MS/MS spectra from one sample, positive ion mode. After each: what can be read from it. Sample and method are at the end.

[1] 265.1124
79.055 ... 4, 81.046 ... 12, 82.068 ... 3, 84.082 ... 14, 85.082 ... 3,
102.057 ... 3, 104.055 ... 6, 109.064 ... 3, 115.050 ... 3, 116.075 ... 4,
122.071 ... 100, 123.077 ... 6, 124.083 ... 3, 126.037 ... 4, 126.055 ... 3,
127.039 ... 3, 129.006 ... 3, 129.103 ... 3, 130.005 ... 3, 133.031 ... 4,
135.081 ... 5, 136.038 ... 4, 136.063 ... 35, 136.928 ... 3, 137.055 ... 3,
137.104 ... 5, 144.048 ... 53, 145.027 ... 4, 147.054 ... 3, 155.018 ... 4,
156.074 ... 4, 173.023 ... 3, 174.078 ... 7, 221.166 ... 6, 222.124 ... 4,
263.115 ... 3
Composition C12H17N4OS+; not identified further. Likely class: Diazines. Retention 20 s.
Peak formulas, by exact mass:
- 81.046 = C4H5N2+
- 84.082 = C5H10N+
- 104.055 = C4H10NS+
- 122.071 = C6H8N3+
- 135.081 = C9H11O+
- 144.048 = C6H10NOS+

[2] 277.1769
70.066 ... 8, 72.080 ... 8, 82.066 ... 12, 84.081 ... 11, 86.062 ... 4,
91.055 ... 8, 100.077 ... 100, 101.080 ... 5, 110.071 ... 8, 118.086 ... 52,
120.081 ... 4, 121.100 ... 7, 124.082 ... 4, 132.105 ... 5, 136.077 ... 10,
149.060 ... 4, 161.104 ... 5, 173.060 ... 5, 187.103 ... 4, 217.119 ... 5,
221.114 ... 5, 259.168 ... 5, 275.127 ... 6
Likely formula C12H24N2O5 ([M+H]+, ion C12H25N2O5+). Retention 73 s.
Peak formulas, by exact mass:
- 70.066 = C4H8N+
- 72.080 = C4H10N+
- 82.066 = C5H8N+
- 84.081 = C5H10N+
- 86.062 = C4H8NO+
- 91.055 = C7H7+
- 100.077 = C5H10NO+
- 118.086 = C5H12NO2+
- 120.081 = C8H10N+
- 136.077 = C8H10NO+
- 149.060 = C9H9O2+
- 217.119 = C9H17N2O4+ (C3H8O lost)
- 221.114 = C8H17N2O5+ (C4H8 lost)
- 259.168 = C12H23N2O4+ (H2O lost)

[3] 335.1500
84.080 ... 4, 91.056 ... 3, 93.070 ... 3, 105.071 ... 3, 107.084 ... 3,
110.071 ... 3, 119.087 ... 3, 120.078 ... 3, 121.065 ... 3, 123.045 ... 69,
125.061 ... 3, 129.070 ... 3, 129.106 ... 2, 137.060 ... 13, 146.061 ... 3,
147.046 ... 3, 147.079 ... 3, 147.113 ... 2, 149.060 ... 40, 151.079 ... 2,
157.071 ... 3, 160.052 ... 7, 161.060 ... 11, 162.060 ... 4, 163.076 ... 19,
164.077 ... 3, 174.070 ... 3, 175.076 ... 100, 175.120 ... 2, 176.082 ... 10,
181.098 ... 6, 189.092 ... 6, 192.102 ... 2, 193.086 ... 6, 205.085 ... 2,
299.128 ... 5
Likely formula C18H22O6 ([M+H]+, ion C18H23O6+). Retention 183 s.
Peak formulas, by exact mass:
- 123.045 = C7H7O2+
- 137.060 = C8H9O2+
- 149.060 = C9H9O2+
- 161.060 = C10H9O2+
- 163.076 = C10H11O2+
- 175.076 = C11H11O2+
- 189.092 = C12H13O2+
- 193.086 = C11H13O3+
- 299.128 = C18H19O4+ (2 H2O lost)

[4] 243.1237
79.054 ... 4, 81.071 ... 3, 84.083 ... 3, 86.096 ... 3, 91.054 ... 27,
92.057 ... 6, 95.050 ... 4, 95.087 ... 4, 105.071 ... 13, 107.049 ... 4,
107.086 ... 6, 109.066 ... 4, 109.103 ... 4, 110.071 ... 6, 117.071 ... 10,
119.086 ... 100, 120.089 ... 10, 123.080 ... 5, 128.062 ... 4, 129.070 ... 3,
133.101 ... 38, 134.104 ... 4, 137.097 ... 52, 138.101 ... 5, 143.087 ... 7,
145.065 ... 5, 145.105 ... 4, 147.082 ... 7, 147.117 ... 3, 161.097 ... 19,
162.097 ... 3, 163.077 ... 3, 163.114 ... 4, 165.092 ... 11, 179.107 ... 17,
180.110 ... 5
Likely formula C12H18O5 ([M+H]+, ion C12H19O5+). Retention 196 s.
Peak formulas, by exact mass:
- 79.054 = C6H7+
- 91.054 = C7H7+
- 95.050 = C6H7O+
- 105.071 = C8H9+
- 107.086 = C8H11+
- 117.071 = C9H9+
- 119.086 = C9H11+
- 123.080 = C8H11O+
- 133.101 = C10H13+
- 137.097 = C9H13O+
- 143.087 = C11H11+
- 145.065 = C10H9O+ (C2H10O4 lost)
- 147.082 = C10H11O+ (C2H8O4 lost)
- 161.097 = C11H13O+ (CH6O4 lost)
- 165.092 = C10H13O2+ (C2H6O3 lost)
- 179.107 = C11H15O2+ (CH2O2 + H2O lost)

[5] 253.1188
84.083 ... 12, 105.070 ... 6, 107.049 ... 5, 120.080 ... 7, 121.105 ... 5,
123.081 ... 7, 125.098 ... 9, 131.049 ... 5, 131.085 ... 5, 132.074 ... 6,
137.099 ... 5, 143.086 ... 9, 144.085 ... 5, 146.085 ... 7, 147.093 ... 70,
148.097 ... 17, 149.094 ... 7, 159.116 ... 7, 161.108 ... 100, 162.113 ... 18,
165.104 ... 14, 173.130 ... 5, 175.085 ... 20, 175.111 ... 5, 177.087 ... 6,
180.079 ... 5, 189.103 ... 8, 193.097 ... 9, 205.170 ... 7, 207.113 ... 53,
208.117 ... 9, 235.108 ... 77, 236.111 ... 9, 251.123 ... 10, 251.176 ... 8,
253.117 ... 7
Likely formula C12H16N2O4 ([M+H]+, ion C12H17N2O4+). Retention 200 s.
Peak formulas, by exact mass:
- 84.083 = C5H10N+
- 105.070 = C8H9+
- 107.049 = C7H7O+
- 120.080 = C8H10N+
- 123.081 = C8H11O+
- 125.098 = C8H13O+
- 131.049 = C9H7O+
- 131.085 = C10H11+
- 143.086 = C11H11+
- 147.093 = C9H11N2+
- 149.094 = C5H13N2O3+
- 161.108 = C10H13N2+ (C2H4O4 lost)
- 165.104 = C9H13N2O+ (C3H4O3 lost)
- 189.103 = C11H13N2O+ (CH2O2 + H2O lost)
- 193.097 = C10H13N2O2+ (C2H4O2 lost)
- 207.113 = C11H15N2O2+ (CH2O2 lost)
- 235.108 = C12H15N2O3+ (H2O lost)
- 253.117 = C12H17N2O4+ (precursor)
Structure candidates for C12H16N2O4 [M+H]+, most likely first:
- 3-ethyl-2,5-pyrazinedipropanoic acid, CCc1nc(CCC(=O)O)cnc1CCC(=O)O 0.51
- Cc1nc(CCC(=O)O)c(C)nc1CCC(=O)O 0.07
- none of these 0.42

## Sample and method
Organism: Mus musculus
MS platform: maXis
Preparation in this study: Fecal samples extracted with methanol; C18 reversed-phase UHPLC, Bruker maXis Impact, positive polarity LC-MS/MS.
Material: feces
Method: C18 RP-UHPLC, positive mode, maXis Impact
Extract: methanol
Title: SEED Mouse Fecal
